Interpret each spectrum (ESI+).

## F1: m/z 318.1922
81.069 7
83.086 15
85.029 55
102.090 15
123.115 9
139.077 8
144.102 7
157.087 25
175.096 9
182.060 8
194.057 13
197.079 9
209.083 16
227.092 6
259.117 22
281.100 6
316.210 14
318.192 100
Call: Fragments are those of a acylcarnitine. Mass fits CAR 8:1;O2, C15H27NO6, as [M+H]+. Retention time: 2.7 min.
Peaks:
83.086 C6H11+
85.029 C4H5O2+
144.102 C7H14NO2+ (loss of C8H14O4)
157.087 C8H13O3+ (loss of C7H15NO3)
175.096 C8H15O4+ (loss of C7H13NO2)
259.117 C12H19O6+ (loss of C3H9N)
318.192 C15H28NO6+ (precursor)

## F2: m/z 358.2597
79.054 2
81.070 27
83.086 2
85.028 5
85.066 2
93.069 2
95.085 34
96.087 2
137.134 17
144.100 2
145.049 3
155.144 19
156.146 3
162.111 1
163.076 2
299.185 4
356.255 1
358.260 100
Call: The ion is C19H36NO5+. Retention time: 3.4 min.
Peaks:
79.054 C6H7+
81.070 C6H9+
83.086 C6H11+
85.028 C4H5O2+
93.069 C7H9+
95.085 C7H11+
145.049 C6H9O4+
155.144 C10H19O+
163.076 C10H11O2+ (loss of C9H25NO3)
299.185 C16H27O5+ (loss of C3H9N)
358.260 C19H36NO5+ (precursor)

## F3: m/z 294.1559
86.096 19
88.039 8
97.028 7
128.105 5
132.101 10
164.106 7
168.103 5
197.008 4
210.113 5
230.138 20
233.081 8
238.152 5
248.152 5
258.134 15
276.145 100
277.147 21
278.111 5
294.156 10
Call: Ion C12H24NO7+, likely [M+H]+ of C12H23NO7; structure open. Retention time: 1.3 min.
Peaks:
86.096 C5H12N+
88.039 C3H6NO2+
97.028 C5H5O2+ (loss of C7H19NO5)
168.103 C9H14NO2+ (loss of C3H10O5)
210.113 C11H16NO3+ (loss of CH8O4)
258.134 C12H20NO5+ (loss of 2 H2O)
276.145 C12H22NO6+ (loss of H2O)
294.156 C12H24NO7+ (precursor)

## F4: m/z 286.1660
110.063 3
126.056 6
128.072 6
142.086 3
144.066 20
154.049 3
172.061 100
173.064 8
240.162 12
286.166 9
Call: Ion C14H24NO5+, likely [M+H]+ of C14H23NO5; structure open. Retention time: 2.8 min.
Peaks:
128.072 C6H10NO2+ (loss of C8H14O3)
144.066 C6H10NO3+ (loss of C8H14O2)
172.061 C7H10NO4+ (loss of C7H14O)
286.166 C14H24NO5+ (precursor)

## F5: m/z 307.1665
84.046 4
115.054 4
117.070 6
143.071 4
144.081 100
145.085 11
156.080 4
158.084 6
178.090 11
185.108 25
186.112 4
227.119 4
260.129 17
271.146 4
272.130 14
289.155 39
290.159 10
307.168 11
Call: Ion C16H23N2O4+, likely [M+H]+ of C16H22N2O4; structure open. Retention time: 2.8 min.
Peaks:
117.070 C9H9+ (loss of C7H14N2O4)
143.071 C7H11O3+ (loss of C9H12N2O)
144.081 C10H10N+ (loss of C6H13NO4)
156.080 C11H10N+ (loss of C5H13NO4)
185.108 C12H13N2+ (loss of C4H10O4)
260.129 C15H18NO3+ (loss of CH5NO)
272.130 C16H18NO3+ (loss of H2O + NH3)
289.155 C16H21N2O3+ (loss of H2O)
307.168 C16H23N2O4+ (precursor)

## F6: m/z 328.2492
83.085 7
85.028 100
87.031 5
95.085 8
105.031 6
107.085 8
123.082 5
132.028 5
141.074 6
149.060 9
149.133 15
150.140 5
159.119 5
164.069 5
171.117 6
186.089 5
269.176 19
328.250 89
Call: The ion is C18H34NO4+. Retention time: 3.6 min.
Peaks:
83.085 C6H11+
85.028 C4H5O2+
107.085 C8H11+
149.060 C9H9O2+ (loss of C9H25NO2)
149.133 C11H17+ (loss of C7H17NO4)
171.117 C13H15+ (loss of C5H19NO4)
269.176 C15H25O4+ (loss of C3H9N)
328.250 C18H34NO4+ (precursor)

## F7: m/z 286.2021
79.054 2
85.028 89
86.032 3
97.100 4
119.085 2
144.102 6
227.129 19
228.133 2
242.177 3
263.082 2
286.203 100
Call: acylcarnitine; CAR 8:1; C15H27NO4; [M+H]+. Retention time: 3.0 min.
Peaks:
85.028 C4H5O2+
144.102 C7H14NO2+ (loss of C8H14O2)
227.129 C12H19O4+ (loss of C3H9N)
286.203 C15H28NO4+ (precursor)

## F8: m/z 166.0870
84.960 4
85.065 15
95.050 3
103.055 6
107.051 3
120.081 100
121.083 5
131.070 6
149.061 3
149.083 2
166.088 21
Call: Putatively Phenylalanine (C9H11NO2, [M+H]+): c1(CC(N)C(=O)O)ccccc1. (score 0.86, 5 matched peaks). Retention time: 0.9 min.
Peaks:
103.055 C8H7+ (loss of CH5NO2)
120.081 C8H10N+ (loss of CH2O2)
166.088 C9H12NO2+ (precursor)

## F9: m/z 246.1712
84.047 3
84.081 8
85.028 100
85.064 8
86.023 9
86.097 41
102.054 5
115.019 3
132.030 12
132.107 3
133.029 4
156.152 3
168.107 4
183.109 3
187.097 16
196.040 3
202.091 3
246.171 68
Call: The ion is C12H24NO4+. Retention time: 2.7 min.
Peaks:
84.081 C5H10N+ (loss of C7H14O4)
85.028 C4H5O2+ (loss of C8H19NO2)
85.064 C5H9O+ (loss of C7H15NO3)
86.097 C5H12N+ (loss of C7H12O4)
132.030 C4H6NO4+ (loss of C8H18)
187.097 C9H15O4+ (loss of C3H9N)
246.171 C12H24NO4+ (precursor)

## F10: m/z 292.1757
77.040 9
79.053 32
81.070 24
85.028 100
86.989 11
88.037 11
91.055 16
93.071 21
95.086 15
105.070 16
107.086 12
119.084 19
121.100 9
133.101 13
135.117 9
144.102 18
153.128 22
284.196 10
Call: Lipid: CAR 6:0;O2 (C13H25NO6, [M+H]+). Retention time: 3.2 min.
Peaks:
77.040 C6H5+
81.070 C6H9+
85.028 C4H5O2+
91.055 C7H7+
93.071 C7H9+ (loss of C6H17NO6)
95.086 C7H11+ (loss of C6H15NO6)
105.070 C8H9+ (loss of C5H17NO6)
107.086 C8H11+ (loss of C5H15NO6)
135.117 C10H15+ (loss of C3H11NO6)
144.102 C7H14NO2+ (loss of C6H12O4)
153.128 C10H17O+ (loss of C3H9NO5)

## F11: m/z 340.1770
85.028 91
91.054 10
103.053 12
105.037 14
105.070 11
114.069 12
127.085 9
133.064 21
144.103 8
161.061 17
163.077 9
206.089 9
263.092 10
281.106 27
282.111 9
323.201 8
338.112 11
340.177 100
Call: The ion is C17H26NO6+. Retention time: 2.8 min.
Peaks:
85.028 C4H5O2+
91.054 C7H7+
105.070 C8H9+
133.064 C9H9O+
144.103 C7H14NO2+ (loss of C10H12O4)
263.092 C14H15O5+ (loss of C3H11NO)

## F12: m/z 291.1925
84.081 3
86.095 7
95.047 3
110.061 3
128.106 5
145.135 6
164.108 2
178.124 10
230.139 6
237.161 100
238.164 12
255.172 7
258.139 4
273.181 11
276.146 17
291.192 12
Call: Ion C13H27N2O5+, likely [M+H]+ of C13H26N2O5; structure open. Retention time: 1.1 min.
Peaks:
178.124 C11H16NO+ (loss of C2H11NO4)
230.139 C11H20NO4+ (loss of C2H7NO)
237.161 C13H21N2O2+ (loss of 3 H2O)
255.172 C13H23N2O3+ (loss of 2 H2O)
273.181 C13H25N2O4+ (loss of H2O)
291.192 C13H27N2O5+ (precursor)

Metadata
Sample origin: Homo sapiens
Instrument: maXis
Study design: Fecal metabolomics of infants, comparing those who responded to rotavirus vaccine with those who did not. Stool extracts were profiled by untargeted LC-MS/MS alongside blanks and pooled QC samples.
Sample: extract: 90% ethanol; treatment: antibiotic use: Never; material: stool; cesarean delivery: No; clinical group: rotavirus vaccine responder
Dataset: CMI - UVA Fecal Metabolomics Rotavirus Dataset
Keywords: CMI, GNPS, Fecal, Metabolomics
Accession: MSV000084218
